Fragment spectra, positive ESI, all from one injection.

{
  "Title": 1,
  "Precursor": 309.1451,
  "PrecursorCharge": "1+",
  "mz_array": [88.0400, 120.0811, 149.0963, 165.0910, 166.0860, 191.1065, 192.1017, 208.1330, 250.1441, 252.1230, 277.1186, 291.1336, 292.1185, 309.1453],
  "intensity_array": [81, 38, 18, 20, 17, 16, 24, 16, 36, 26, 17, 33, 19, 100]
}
Composition C15H21N2O5+; not identified further. Estimated probability 1.00. RT = 3.9 min.
Assigned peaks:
309.1453: C15H21N2O5+ (precursor)
292.1185: C15H18NO5+ (loss of NH3)
291.1336: C15H19N2O4+ (loss of H2O)
277.1186: C14H17N2O4+ (loss of CH4O)
252.1230: C13H18NO4+ (loss of C2H3NO)
250.1441: C14H20NO3+ (loss of CHNO2)
208.1330: C12H18NO2+
192.1017: C11H14NO2+
191.1065: C12H15O2+
166.0860: C9H12NO2+
165.0910: C10H13O2+
149.0963: C10H13O+
120.0811: C8H10N+
88.0400: C3H6NO2+

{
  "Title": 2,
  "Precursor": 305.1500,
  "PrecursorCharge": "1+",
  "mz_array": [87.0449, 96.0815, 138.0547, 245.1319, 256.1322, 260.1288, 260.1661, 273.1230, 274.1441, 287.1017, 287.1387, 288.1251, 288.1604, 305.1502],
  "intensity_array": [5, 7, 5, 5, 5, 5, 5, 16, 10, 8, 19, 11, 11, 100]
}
Composition C16H21N2O4+; not identified further. Estimated probability 0.99. RT = 4.0 min.
Assigned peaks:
305.1502: C16H21N2O4+ (precursor)
288.1251: C16H18NO4+ (loss of NH3)
287.1387: C16H19N2O3+ (loss of H2O)
273.1230: C15H17N2O3+ (loss of CH4O)
260.1288: C15H18NO3+ (loss of CH3NO)
138.0547: C7H8NO2+
96.0815: C6H10N+
87.0449: C4H7O2+

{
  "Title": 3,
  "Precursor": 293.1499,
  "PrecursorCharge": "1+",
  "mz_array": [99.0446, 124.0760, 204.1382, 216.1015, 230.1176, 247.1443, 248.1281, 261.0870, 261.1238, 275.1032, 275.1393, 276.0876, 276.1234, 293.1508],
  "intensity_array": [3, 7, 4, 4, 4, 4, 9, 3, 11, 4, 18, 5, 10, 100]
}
Composition C15H21N2O4+; not identified further. Estimated probability 0.99. RT = 4.0 min.
Assigned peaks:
293.1508: C15H21N2O4+ (precursor)
276.1234: C15H18NO4+ (loss of NH3)
275.1393: C15H19N2O3+ (loss of H2O)
261.1238: C14H17N2O3+ (loss of CH4O)
248.1281: C14H18NO3+ (loss of CH3NO)
247.1443: C14H19N2O2+ (loss of CH2O2)
230.1176: C14H16NO2+ (loss of CH5NO2)
216.1015: C13H14NO2+ (loss of C2H7NO2)
204.1382: C13H18NO+ (loss of C2H3NO3)
124.0760: C7H10NO+
99.0446: C5H7O2+

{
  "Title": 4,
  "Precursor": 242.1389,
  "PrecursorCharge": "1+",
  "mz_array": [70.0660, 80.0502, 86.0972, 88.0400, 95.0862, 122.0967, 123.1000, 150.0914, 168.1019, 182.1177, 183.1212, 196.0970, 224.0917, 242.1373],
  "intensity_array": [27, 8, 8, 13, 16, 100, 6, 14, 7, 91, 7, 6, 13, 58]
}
Unassigned. RT = 4.0 min

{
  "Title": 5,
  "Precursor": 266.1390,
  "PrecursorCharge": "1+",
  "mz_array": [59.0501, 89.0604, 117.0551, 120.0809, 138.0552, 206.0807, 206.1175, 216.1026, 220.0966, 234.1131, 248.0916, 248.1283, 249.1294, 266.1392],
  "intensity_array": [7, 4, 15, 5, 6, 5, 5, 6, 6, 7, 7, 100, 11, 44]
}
Composition C14H20NO4+; not identified further. Estimated probability 1.00. RT = 4.0 min.
Assigned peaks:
266.1392: C14H20NO4+ (precursor)
248.1283: C14H18NO3+ (loss of H2O)
234.1131: C13H16NO3+ (loss of CH4O)
220.0966: C12H14NO3+ (loss of C2H6O)
216.1026: C13H14NO2+ (loss of CH6O2)
206.1175: C12H16NO2+ (loss of C2H4O2)
138.0552: C7H8NO2+
120.0809: C8H10N+
117.0551: C5H9O3+
59.0501: C3H7O+

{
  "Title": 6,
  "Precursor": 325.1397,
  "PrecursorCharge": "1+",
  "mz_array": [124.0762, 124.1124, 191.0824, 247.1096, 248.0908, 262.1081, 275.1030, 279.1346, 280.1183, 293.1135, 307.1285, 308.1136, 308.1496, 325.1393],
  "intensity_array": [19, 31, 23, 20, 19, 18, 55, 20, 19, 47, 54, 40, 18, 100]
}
C15H21N2O6+; most likely C15H20N2O6 as [M+H]+. No structure assigned. Estimated probability 0.83. RT = 4.0 min.
Assigned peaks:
325.1393: C15H21N2O6+ (precursor)
308.1136: C15H18NO6+ (loss of NH3)
307.1285: C15H19N2O5+ (loss of H2O)
293.1135: C14H17N2O5+ (loss of CH4O)
280.1183: C14H18NO5+ (loss of CH3NO)
279.1346: C14H19N2O4+ (loss of CH2O2)
275.1030: C14H15N2O4+ (loss of CH6O2)
262.1081: C14H16NO4+ (loss of CH5NO2)
247.1096: C13H15N2O3+ (loss of C2H6O3)
191.0824: C10H11N2O2+
124.1124: C8H14N+
124.0762: C7H10NO+

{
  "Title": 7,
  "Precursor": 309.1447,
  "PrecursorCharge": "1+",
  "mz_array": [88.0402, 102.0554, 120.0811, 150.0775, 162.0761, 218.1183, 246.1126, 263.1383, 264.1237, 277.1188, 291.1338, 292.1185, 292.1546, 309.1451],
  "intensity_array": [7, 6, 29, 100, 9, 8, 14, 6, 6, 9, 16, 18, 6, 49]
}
Ion formula probably C15H21N2O5+. Estimated probability 0.55. RT = 4.1 min.
Ranked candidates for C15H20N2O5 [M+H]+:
NC(Cc1ccccc1)C(=O)NC(CCCC(=O)O)C(=O)O (in silico) (0.10)
other (0.90)
Assigned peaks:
309.1451: C15H21N2O5+ (precursor)
292.1185: C15H18NO5+ (loss of NH3)
291.1338: C15H19N2O4+ (loss of H2O)
277.1188: C14H17N2O4+ (loss of CH4O)
264.1237: C14H18NO4+ (loss of CH3NO)
246.1126: C14H16NO3+ (loss of CH5NO2)
218.1183: C13H16NO2+ (loss of C2H5NO3)
162.0761: C6H12NO4+
150.0775: C5H12NO4+
120.0811: C8H10N+
102.0554: C4H8NO2+
88.0402: C3H6NO2+

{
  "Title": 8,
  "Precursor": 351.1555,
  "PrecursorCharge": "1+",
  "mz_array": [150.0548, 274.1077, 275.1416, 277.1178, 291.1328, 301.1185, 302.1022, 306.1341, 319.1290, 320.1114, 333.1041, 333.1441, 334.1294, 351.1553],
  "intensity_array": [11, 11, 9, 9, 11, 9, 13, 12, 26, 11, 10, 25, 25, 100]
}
Composition C17H23N2O6+; not identified further. Estimated probability 0.98. RT = 4.1 min.
Assigned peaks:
351.1553: C17H23N2O6+ (precursor)
334.1294: C17H20NO6+ (loss of NH3)
333.1441: C17H21N2O5+ (loss of H2O)
319.1290: C16H19N2O5+ (loss of CH4O)
306.1341: C16H20NO5+ (loss of CH3NO)
302.1022: C16H16NO5+ (loss of CH7NO)
301.1185: C16H17N2O4+ (loss of CH6O2)
277.1178: C14H17N2O4+ (loss of C3H6O2)
275.1416: C15H19N2O3+ (loss of C2H4O3)
274.1077: C15H16NO4+ (loss of C2H7NO2)
150.0548: C8H8NO2+

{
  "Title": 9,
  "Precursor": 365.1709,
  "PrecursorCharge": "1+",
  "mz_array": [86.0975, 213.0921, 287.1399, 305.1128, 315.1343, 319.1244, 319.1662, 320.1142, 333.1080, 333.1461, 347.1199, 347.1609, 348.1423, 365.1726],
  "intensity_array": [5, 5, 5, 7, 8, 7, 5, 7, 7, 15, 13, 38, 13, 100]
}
Composition C18H25N2O6+; not identified further. Estimated probability 0.98. RT = 4.1 min.
Assigned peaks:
365.1726: C18H25N2O6+ (precursor)
347.1609: C18H23N2O5+ (loss of H2O)
333.1461: C17H21N2O5+ (loss of CH4O)
320.1142: C16H18NO6+ (loss of C2H7N)
319.1662: C17H23N2O4+ (loss of CH2O2)
315.1343: C17H19N2O4+ (loss of CH6O2)
305.1128: C15H17N2O5+ (loss of C3H8O)
287.1399: C16H19N2O3+ (loss of C2H6O3)
213.0921: C14H13O2+
86.0975: C5H12N+

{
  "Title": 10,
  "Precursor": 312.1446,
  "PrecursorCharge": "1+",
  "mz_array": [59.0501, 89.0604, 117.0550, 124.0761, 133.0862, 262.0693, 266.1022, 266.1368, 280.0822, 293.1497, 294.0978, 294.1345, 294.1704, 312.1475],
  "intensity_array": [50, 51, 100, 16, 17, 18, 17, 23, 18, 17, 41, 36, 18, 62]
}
Composition C15H22NO6+; not identified further. Estimated probability 1.00. RT = 4.2 min.
Assigned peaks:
312.1475: C15H22NO6+ (precursor)
294.1345: C15H20NO5+ (loss of H2O)
266.1022: C13H16NO5+ (loss of C2H6O)
124.0761: C7H10NO+
117.0550: C5H9O3+
89.0604: C4H9O2+
59.0501: C3H7O+

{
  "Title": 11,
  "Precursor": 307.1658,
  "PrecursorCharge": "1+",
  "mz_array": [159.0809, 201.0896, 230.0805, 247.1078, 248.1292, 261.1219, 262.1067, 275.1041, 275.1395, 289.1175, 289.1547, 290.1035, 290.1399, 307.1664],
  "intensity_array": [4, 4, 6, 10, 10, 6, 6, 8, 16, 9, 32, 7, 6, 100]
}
Composition C16H23N2O4+; not identified further. Estimated probability 0.97. RT = 4.2 min.
Assigned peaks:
307.1664: C16H23N2O4+ (precursor)
290.1399: C16H20NO4+ (loss of NH3)
289.1547: C16H21N2O3+ (loss of H2O)
275.1395: C15H19N2O3+ (loss of CH4O)
248.1292: C14H18NO3+ (loss of C2H5NO)
247.1078: C13H15N2O3+ (loss of C3H8O)
159.0809: C11H11O+

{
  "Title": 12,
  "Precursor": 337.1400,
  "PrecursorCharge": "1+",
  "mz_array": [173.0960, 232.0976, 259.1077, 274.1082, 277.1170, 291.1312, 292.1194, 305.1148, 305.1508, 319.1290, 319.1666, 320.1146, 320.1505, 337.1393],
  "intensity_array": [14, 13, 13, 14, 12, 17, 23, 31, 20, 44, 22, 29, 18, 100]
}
Composition C16H21N2O6+; not identified further. Estimated probability 0.95. RT = 4.2 min.
Assigned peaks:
337.1393: C16H21N2O6+ (precursor)
320.1146: C16H18NO6+ (loss of NH3)
319.1290: C16H19N2O5+ (loss of H2O)
305.1148: C15H17N2O5+ (loss of CH4O)
292.1194: C15H18NO5+ (loss of CH3NO)
274.1082: C15H16NO4+ (loss of CH5NO2)
259.1077: C14H15N2O3+ (loss of C2H6O3)
232.0976: C13H14NO3+
173.0960: C12H13O+

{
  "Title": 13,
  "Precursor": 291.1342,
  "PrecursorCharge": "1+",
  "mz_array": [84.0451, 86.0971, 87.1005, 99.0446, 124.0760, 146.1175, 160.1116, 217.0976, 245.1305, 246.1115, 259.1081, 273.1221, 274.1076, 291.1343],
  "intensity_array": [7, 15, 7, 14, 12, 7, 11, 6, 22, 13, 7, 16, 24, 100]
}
Composition C15H19N2O4+; not identified further. Estimated probability 0.99. RT = 4.2 min.
Assigned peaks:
291.1343: C15H19N2O4+ (precursor)
274.1076: C15H16NO4+ (loss of NH3)
259.1081: C14H15N2O3+ (loss of CH4O)
245.1305: C14H17N2O2+ (loss of CH2O2)
217.0976: C12H13N2O2+ (loss of C3H6O2)
124.0760: C7H10NO+
99.0446: C5H7O2+
86.0971: C5H12N+
84.0451: C4H6NO+

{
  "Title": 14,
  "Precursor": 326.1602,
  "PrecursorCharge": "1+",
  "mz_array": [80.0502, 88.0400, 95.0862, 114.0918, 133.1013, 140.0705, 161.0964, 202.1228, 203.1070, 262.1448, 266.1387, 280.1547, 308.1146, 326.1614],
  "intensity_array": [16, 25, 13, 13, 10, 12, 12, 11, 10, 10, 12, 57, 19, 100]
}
C16H24NO6+; most likely C16H23NO6 as [M+H]+. No structure assigned. Likely class: Carboxylic acids and derivatives. Estimated probability 0.93. RT = 4.3 min.
Ranked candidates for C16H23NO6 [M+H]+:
COC(=O)CC1C(C(C)=CC=CC(C)C(=O)O)CNC1C(=O)O (in silico) (0.09)
CC(=CC=CC(C)(C)C(=O)O)C1CNC(C(=O)O)C1CC(=O)O (0.06)
COC(=O)C(C)C=CC=C(C)C1CNC(C(=O)O)C1CC(=O)O (in silico) (0.03)
other (0.82)
Assigned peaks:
326.1614: C16H24NO6+ (precursor)
280.1547: C15H22NO4+ (loss of CH2O2)
266.1387: C14H20NO4+ (loss of C2H4O2)
262.1448: C15H20NO3+ (loss of CH2O2 + H2O)
203.1070: C13H15O2+
202.1228: C13H16NO+
161.0964: C11H13O+
140.0705: C7H10NO2+
114.0918: C6H12NO+
95.0862: C7H11+
88.0400: C3H6NO2+
80.0502: C5H6N+

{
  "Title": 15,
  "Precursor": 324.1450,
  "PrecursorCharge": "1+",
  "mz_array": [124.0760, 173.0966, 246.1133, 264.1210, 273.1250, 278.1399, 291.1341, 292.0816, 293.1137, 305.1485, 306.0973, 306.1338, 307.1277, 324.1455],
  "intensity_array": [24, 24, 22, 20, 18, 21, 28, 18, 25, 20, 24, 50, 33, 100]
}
Composition C16H22NO6+; not identified further. Estimated probability 0.98. RT = 4.3 min.
Assigned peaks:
324.1455: C16H22NO6+ (precursor)
306.1338: C16H20NO5+ (loss of H2O)
278.1399: C15H20NO4+ (loss of CH2O2)
246.1133: C14H16NO3+ (loss of C2H6O3)
173.0966: C12H13O+
124.0760: C7H10NO+

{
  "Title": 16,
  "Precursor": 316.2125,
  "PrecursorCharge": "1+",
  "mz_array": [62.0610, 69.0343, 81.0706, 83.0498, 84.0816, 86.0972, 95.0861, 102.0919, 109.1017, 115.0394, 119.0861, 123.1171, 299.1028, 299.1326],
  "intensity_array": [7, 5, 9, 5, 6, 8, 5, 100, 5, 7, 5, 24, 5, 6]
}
C16H30NO5+; most likely C16H29NO5 as [M+H]+. No structure assigned. Likely class: Fatty Acyls. Estimated probability 0.91. RT = 4.3 min.
Ranked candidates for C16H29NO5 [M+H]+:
COC(=O)CCC(=O)OCCN1C(C)(C)CC(O)CC1(C)C (0.10)
CC1(C)CC(OC(=O)CCCC(=O)O)CC(C)(C)N1CCO (in silico) (0.04)
COC(=O)CCC(=O)OC1CC(C)(C)N(CCO)C(C)(C)C1 (in silico) (0.04)
other (0.82)
Assigned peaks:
123.1171: C9H15+
119.0861: C9H11+
115.0394: C5H7O3+
109.1017: C8H13+
102.0919: C5H12NO+
95.0861: C7H11+
86.0972: C5H12N+
84.0816: C5H10N+
83.0498: C5H7O+
81.0706: C6H9+
69.0343: C4H5O+
62.0610: C2H8NO+

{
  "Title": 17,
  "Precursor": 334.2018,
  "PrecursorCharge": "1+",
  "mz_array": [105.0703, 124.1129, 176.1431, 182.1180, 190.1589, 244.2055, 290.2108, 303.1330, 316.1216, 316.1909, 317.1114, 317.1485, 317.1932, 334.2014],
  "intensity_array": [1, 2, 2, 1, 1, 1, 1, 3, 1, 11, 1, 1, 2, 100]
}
C19H28NO4+; most likely C19H27NO4 as [M+H]+. No structure assigned. Estimated probability 0.90. RT = 4.3 min.
Ranked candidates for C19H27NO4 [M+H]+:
Drotebanol, COc1ccc2c(c1OC)C13CCN(C)C(C2)C1(O)CCC(O)C3 (0.50)
Methiosetin, CC(O)C1C(=O)C(=C(O)C2C(C)C=CC3CCCCC32)C(=O)N1C (0.12)
other (0.38)
Assigned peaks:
334.2014: C19H28NO4+ (precursor)
316.1909: C19H26NO3+ (loss of H2O)
290.2108: C18H28NO2+ (loss of CO2)
244.2055: C17H26N+ (loss of C2H2O4)
190.1589: C13H20N+
182.1180: C10H16NO2+
176.1431: C12H18N+
124.1129: C8H14N+
105.0703: C8H9+

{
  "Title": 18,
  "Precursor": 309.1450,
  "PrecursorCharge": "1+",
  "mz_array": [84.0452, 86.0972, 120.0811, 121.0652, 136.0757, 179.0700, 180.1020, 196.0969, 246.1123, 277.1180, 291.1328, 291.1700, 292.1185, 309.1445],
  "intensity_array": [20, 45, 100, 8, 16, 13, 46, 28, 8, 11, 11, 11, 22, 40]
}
Composition C15H21N2O5+; not identified further. Likely class: Carboxylic acids and derivatives. Estimated probability 1.00. RT = 4.3 min.
Assigned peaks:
309.1445: C15H21N2O5+ (precursor)
292.1185: C15H18NO5+ (loss of NH3)
277.1180: C14H17N2O4+ (loss of CH4O)
246.1123: C14H16NO3+ (loss of CH5NO2)
196.0969: C10H14NO3+
180.1020: C10H14NO2+
179.0700: C10H11O3+
136.0757: C8H10NO+
121.0652: C8H9O+
120.0811: C8H10N+
86.0972: C5H12N+
84.0452: C4H6NO+

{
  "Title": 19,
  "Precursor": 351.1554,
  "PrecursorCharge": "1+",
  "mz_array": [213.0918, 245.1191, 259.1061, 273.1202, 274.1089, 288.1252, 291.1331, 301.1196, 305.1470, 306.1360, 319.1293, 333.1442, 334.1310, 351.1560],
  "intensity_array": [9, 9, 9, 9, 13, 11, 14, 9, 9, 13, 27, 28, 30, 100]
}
Composition C17H23N2O6+; not identified further. Estimated probability 0.97. RT = 4.3 min.
Assigned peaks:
351.1560: C17H23N2O6+ (precursor)
334.1310: C17H20NO6+ (loss of NH3)
333.1442: C17H21N2O5+ (loss of H2O)
319.1293: C16H19N2O5+ (loss of CH4O)
306.1360: C16H20NO5+ (loss of CH3NO)
301.1196: C16H17N2O4+ (loss of CH6O2)
288.1252: C16H18NO4+ (loss of CH5NO2)
274.1089: C15H16NO4+ (loss of C2H7NO2)
273.1202: C12H19NO6+•
259.1061: C11H17NO6+•
245.1191: C15H17O3+
213.0918: C14H13O2+

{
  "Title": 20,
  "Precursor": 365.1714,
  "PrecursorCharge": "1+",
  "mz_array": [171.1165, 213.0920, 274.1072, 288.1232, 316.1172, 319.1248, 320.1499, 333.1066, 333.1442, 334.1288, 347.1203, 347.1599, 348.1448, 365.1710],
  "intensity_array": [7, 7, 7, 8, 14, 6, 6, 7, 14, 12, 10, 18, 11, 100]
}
Composition C18H25N2O6+; not identified further. Estimated probability 0.91. RT = 4.3 min.
Assigned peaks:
365.1710: C18H25N2O6+ (precursor)
348.1448: C18H22NO6+ (loss of NH3)
347.1599: C18H23N2O5+ (loss of H2O)
334.1288: C17H20NO6+ (loss of CH5N)
333.1442: C17H21N2O5+ (loss of CH4O)
320.1499: C17H22NO5+ (loss of CH3NO)
288.1232: C16H18NO4+ (loss of C2H7NO2)
274.1072: C15H16NO4+ (loss of C3H9NO2)
213.0920: C14H13O2+
171.1165: C13H15+

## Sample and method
Listed for the study as a whole: Synechococcus, environmental samples
MS platform: Q Exactive
This injection: material: marine DOM; method: Pos mode, MS2
Project: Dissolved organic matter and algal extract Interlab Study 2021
